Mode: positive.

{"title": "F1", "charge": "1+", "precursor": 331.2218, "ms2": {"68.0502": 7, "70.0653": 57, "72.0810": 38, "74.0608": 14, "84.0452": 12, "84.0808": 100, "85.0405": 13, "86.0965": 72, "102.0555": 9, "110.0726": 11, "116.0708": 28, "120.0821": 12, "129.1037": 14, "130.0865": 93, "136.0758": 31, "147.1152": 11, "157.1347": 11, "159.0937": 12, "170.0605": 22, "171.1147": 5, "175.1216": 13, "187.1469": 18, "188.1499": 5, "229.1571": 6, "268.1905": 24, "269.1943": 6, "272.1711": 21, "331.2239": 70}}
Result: C16H31N2O5+; most likely C16H30N2O5 as [M+H]+. No structure assigned. Elutes at 92 s.
Peak assignments: m/z 68.0502 C4H6N+; m/z 70.0653 C4H8N+; m/z 72.0810 C4H10N+; m/z 74.0608 C3H8NO+; m/z 84.0452 C4H6NO+; m/z 84.0808 C5H10N+; m/z 85.0405 C3H5N2O+; m/z 86.0965 C5H12N+; m/z 102.0555 C4H8NO2+; m/z 116.0708 C5H10NO2+; m/z 130.0865 C6H12NO2+; m/z 136.0758 C8H10NO+; m/z 157.1347 C8H17N2O+; m/z 170.0605 C11H8NO+; m/z 187.1469 C14H19+; m/z 268.1905 C15H26NO3+ loss of CH5NO2; m/z 331.2239 C16H31N2O5+ (precursor)

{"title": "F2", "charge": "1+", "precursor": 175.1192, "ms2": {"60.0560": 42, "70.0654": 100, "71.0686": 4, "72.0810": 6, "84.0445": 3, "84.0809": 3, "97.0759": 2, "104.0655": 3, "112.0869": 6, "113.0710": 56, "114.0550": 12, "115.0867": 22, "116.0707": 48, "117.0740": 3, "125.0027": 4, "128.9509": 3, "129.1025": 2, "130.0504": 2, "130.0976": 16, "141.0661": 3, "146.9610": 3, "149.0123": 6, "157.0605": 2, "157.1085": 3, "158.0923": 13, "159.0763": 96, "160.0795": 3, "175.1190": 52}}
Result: Composition C6H15N4O2+; not identified further. Likely class: Carboxylic acids and derivatives. Elutes at 47 s.
Peak assignments: m/z 70.0654 C4H8N+; m/z 72.0810 C4H10N+; m/z 112.0869 C5H10N3+ loss of CH5NO2; m/z 113.0710 C5H9N2O+ loss of CH6N2O; m/z 114.0550 C5H8NO2+ loss of CH7N3; m/z 115.0867 C5H11N2O+ loss of CH4N2O; m/z 116.0707 C5H10NO2+ loss of CH5N3; m/z 130.0976 C5H12N3O+ loss of CH3NO; m/z 158.0923 C6H12N3O2+ loss of NH3; m/z 175.1190 C6H15N4O2+ (precursor)

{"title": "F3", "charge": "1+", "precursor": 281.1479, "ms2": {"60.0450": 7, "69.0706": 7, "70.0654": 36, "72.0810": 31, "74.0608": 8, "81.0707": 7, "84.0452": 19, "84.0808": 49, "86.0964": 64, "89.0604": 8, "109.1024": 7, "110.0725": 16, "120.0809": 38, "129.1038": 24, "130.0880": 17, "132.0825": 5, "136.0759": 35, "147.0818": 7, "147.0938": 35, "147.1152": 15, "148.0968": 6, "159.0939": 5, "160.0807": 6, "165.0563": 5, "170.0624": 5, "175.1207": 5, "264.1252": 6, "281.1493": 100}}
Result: C14H21N2O4+; most likely C14H20N2O4 as [M+H]+. No structure assigned. Likely class: Carboxylic acids and derivatives. Elutes at 92 s.
Peak assignments: m/z 60.0450 C2H6NO+; m/z 69.0706 C5H9+; m/z 70.0654 C4H8N+; m/z 72.0810 C4H10N+; m/z 74.0608 C3H8NO+; m/z 81.0707 C6H9+; m/z 84.0452 C4H6NO+; m/z 84.0808 C5H10N+; m/z 86.0964 C5H12N+; m/z 120.0809 C8H10N+; m/z 136.0759 C8H10NO+; m/z 281.1493 C14H21N2O4+ (precursor)

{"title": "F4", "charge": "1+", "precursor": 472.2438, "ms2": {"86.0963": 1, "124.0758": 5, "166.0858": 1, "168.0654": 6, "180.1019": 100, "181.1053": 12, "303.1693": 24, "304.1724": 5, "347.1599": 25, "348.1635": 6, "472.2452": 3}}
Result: No annotation. Elutes at 197 s.

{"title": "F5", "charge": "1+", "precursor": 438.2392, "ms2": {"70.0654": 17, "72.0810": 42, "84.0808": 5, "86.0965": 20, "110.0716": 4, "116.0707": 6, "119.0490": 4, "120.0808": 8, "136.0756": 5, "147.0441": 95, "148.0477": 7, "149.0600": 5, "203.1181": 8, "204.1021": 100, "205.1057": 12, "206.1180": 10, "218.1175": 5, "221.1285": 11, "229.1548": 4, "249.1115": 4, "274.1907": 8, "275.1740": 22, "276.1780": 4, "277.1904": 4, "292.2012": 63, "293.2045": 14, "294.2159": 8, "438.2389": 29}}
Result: [M+H]+ of C25H31N3O4. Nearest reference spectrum Dicoumaroyl Spermidine, O=C(C=Cc1ccc(O)cc1)NCCCCNCCCNC(=O)C=Cc1ccc(O)cc1; the fit is partial, so an isomer is as likely. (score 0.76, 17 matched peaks). Elutes at 152 s.
Peak assignments: m/z 72.0810 C4H10N+; m/z 119.0490 C8H7O+; m/z 147.0441 C9H7O2+; m/z 203.1181 C12H15N2O+; m/z 204.1021 C12H14NO2+; m/z 221.1285 C12H17N2O2+; m/z 274.1907 C16H24N3O+; m/z 275.1740 C16H23N2O2+; m/z 292.2012 C16H26N3O2+; m/z 438.2389 C25H32N3O4+ (precursor)

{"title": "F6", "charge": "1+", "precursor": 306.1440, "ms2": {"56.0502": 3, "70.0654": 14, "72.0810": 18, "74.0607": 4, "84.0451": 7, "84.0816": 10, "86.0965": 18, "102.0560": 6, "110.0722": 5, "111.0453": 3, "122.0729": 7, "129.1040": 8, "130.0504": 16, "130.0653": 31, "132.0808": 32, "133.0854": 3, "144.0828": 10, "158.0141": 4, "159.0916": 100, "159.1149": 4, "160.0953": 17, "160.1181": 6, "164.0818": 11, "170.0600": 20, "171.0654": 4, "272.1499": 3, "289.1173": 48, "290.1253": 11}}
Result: C15H20N3O4+; most likely C15H19N3O4 as [M+H]+. No structure assigned. Elutes at 51 s.
Peak assignments: m/z 70.0654 C4H8N+; m/z 72.0810 C4H10N+; m/z 84.0451 C4H6NO+; m/z 84.0816 C5H10N+; m/z 86.0965 C5H12N+; m/z 102.0560 C4H8NO2+; m/z 110.0722 C5H8N3+; m/z 130.0504 C5H8NO3+; m/z 130.0653 C9H8N+; m/z 132.0808 C9H10N+; m/z 159.0916 C10H11N2+; m/z 164.0818 C8H10N3O+; m/z 170.0600 C11H8NO+; m/z 289.1173 C15H17N2O4+ loss of NH3; m/z 290.1253 C15H18N2O4+•

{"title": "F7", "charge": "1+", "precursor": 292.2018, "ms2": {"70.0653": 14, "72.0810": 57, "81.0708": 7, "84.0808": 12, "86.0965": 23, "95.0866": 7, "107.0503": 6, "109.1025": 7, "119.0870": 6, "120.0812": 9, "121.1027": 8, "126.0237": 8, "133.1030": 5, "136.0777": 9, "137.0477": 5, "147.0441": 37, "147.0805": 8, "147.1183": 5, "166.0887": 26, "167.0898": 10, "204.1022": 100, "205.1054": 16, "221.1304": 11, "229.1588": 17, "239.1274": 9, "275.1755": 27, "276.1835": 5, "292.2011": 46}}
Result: C16H26N3O2+; most likely C16H25N3O2 as [M+H]+. No structure assigned. Elutes at 157 s.
Structure candidates for C16H25N3O2 [M+H]+, most likely first: NCCCCNCCCNC(=O)C=Cc1ccc(O)cc1 (in silico), p=12%; p-Coumaroyl spermidine, NCCCNCCCCNC(=O)C=Cc1ccc(O)cc1, p=5%; NCCCCNCCCNC(=O)C=Cc1cccc(O)c1 (in silico), p=5%; NCCCNCCCCNC(=O)C=Cc1cccc(O)c1, p=5%; not listed, p=73%
Peak assignments: m/z 70.0653 C4H8N+; m/z 72.0810 C4H10N+; m/z 81.0708 C6H9+; m/z 84.0808 C5H10N+; m/z 86.0965 C5H12N+; m/z 95.0866 C7H11+; m/z 107.0503 C7H7O+; m/z 120.0812 C8H10N+; m/z 147.0441 C9H7O2+; m/z 147.0805 C10H11O+; m/z 204.1022 C12H14NO2+ loss of C4H12N2; m/z 275.1755 C16H23N2O2+ loss of NH3; m/z 292.2011 C16H26N3O2+ (precursor)

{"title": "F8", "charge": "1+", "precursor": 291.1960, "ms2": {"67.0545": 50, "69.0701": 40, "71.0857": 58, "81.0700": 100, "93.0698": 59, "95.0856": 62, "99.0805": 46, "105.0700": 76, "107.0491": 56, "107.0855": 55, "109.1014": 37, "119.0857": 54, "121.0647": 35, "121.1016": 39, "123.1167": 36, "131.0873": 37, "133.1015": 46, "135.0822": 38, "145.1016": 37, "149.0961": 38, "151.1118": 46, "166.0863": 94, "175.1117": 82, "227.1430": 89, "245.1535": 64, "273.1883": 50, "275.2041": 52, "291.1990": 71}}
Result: Composition C18H27O3+; not identified further. Elutes at 181 s.
Peak assignments: m/z 67.0545 C5H7+; m/z 69.0701 C5H9+; m/z 71.0857 C5H11+; m/z 81.0700 C6H9+; m/z 93.0698 C7H9+; m/z 95.0856 C7H11+; m/z 99.0805 C6H11O+; m/z 105.0700 C8H9+; m/z 107.0491 C7H7O+; m/z 107.0855 C8H11+; m/z 109.1014 C8H13+; m/z 119.0857 C9H11+; m/z 121.0647 C8H9O+; m/z 121.1016 C9H13+; m/z 123.1167 C9H15+; m/z 133.1015 C10H13+; m/z 145.1016 C11H13+; m/z 149.0961 C10H13O+; m/z 151.1118 C10H15O+; m/z 175.1117 C12H15O+; m/z 227.1430 C16H19O+ loss of C2H8O2; m/z 245.1535 C16H21O2+ loss of C2H6O; m/z 291.1990 C18H27O3+ (precursor)

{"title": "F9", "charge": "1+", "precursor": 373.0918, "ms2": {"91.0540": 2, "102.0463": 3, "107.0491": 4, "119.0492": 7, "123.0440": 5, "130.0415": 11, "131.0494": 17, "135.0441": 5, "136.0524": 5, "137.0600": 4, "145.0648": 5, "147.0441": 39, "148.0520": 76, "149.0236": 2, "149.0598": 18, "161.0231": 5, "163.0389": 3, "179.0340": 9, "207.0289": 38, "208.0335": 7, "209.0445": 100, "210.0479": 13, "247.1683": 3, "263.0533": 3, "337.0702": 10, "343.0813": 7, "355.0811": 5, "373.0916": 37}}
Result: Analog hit: Cleomiscosin A | COc1cc(C2Oc3c(OC)cc4ccc(=O)oc4c3OC2CO)ccc1O | [M+H]+ | delta -14.0157 | -CH2. 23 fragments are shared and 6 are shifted. Likely C19H16O8, observed as [M+H]+. The scaffold is a hypothesis. Elutes at 188 s.
Peak assignments: m/z 91.0540 C7H7+; m/z 107.0491 C7H7O+; m/z 119.0492 C8H7O+; m/z 123.0440 C7H7O2+; m/z 130.0415 C9H6O+•; m/z 131.0494 C9H7O+; m/z 135.0441 C8H7O2+; m/z 137.0600 C8H9O2+; m/z 145.0648 C10H9O+; m/z 147.0441 C9H7O2+; m/z 148.0520 C9H8O2+•; m/z 149.0236 C8H5O3+; m/z 149.0598 C9H9O2+; m/z 161.0231 C9H5O3+; m/z 163.0389 C9H7O3+; m/z 179.0340 C9H7O4+; m/z 207.0289 C10H7O5+; m/z 209.0445 C10H9O5+; m/z 263.0533 C13H11O6+; m/z 337.0702 C19H13O6+ loss of 2 H2O; m/z 343.0813 C18H15O7+ loss of CH2O; m/z 355.0811 C19H15O7+ loss of H2O; m/z 373.0916 C19H17O8+ (precursor)

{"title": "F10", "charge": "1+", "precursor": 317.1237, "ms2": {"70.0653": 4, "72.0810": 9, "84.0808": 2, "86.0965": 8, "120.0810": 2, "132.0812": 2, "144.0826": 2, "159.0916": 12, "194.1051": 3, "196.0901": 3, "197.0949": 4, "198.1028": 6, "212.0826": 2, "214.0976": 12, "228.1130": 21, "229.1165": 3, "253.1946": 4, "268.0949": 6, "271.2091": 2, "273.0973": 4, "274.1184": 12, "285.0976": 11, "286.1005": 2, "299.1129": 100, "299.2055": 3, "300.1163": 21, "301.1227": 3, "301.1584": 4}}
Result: C15H17N4O4+; most likely C15H16N4O4 as [M+H]+. No structure assigned. Elutes at 153 s.
Peak assignments: m/z 72.0810 C4H10N+; m/z 86.0965 C5H12N+; m/z 159.0916 C10H11N2+; m/z 198.1028 C12H12N3+; m/z 214.0976 C12H12N3O+; m/z 228.1130 C13H14N3O+ loss of C2H3NO3; m/z 273.0973 C13H13N4O3+ loss of C2H4O; m/z 274.1184 C14H16N3O3+ loss of HNCO; m/z 285.0976 C14H13N4O3+ loss of CH4O; m/z 299.1129 C15H15N4O3+ loss of H2O

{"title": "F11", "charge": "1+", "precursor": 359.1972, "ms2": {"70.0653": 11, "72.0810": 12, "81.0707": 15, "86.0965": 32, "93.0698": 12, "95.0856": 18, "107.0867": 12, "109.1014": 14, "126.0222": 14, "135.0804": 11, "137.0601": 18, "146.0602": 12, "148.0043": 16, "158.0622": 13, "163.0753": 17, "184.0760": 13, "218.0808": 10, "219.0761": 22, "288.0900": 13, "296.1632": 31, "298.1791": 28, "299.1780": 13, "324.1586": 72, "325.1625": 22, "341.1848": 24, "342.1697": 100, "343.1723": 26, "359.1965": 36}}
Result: C20H27N2O4+; most likely C20H26N2O4 as [M+H]+. No structure assigned. Elutes at 185 s.
Peak assignments: m/z 70.0653 C4H8N+; m/z 72.0810 C4H10N+; m/z 81.0707 C6H9+; m/z 86.0965 C5H12N+; m/z 93.0698 C7H9+; m/z 95.0856 C7H11+; m/z 107.0867 C8H11+; m/z 109.1014 C8H13+; m/z 135.0804 C9H11O+; m/z 137.0601 C8H9O2+; m/z 146.0602 C9H8NO+; m/z 163.0753 C10H11O2+; m/z 184.0760 C12H10NO+; m/z 218.0808 C12H12NO3+; m/z 219.0761 C11H11N2O3+; m/z 296.1632 C19H22NO2+ loss of CH5NO2; m/z 298.1791 C19H24NO2+ loss of CH3NO2; m/z 324.1586 C20H22NO3+ loss of H2O + NH3; m/z 341.1848 C20H25N2O3+ loss of H2O; m/z 342.1697 C20H24NO4+ loss of NH3; m/z 359.1965 C20H27N2O4+ (precursor)

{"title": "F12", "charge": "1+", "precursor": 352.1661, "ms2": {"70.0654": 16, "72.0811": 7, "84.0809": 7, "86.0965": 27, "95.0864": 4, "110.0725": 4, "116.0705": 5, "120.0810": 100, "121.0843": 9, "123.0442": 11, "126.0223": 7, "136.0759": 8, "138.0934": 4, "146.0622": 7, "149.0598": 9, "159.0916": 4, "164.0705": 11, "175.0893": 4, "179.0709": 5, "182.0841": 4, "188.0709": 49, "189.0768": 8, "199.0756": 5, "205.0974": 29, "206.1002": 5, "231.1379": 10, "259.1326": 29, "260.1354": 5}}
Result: Level 3: C20H21N3O3 | [M+H]+ | H-phe-trp-oh or isomer | NC(Cc1ccccc1)C(=O)NC(Cc1c[nH]c2ccccc12)C(=O)O. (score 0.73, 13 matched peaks). Elutes at 159 s.
Peak assignments: m/z 70.0654 C4H8N+; m/z 72.0811 C4H10N+; m/z 84.0809 C5H10N+; m/z 86.0965 C5H12N+; m/z 116.0705 C5H10NO2+; m/z 120.0810 C8H10N+; m/z 159.0916 C10H11N2+; m/z 188.0709 C11H10NO2+; m/z 205.0974 C11H13N2O2+

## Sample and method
Organism: Mus musculus
MS platform: Q-Exactive
Preparation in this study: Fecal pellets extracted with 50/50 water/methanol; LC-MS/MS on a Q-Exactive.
Run details: medium: high-fat diet; latitude and longitude as deposited: 32.84 N, 117.26 W; setting: In chamber; dose: 8 weeks; cage: 1; genotype: LDLR knockout; time: collection 11; treatment: intermittent hypoxia (IHH); extract: 50/50 water/methanol; material: feces
Data set: Mouse Fecal Metabolites
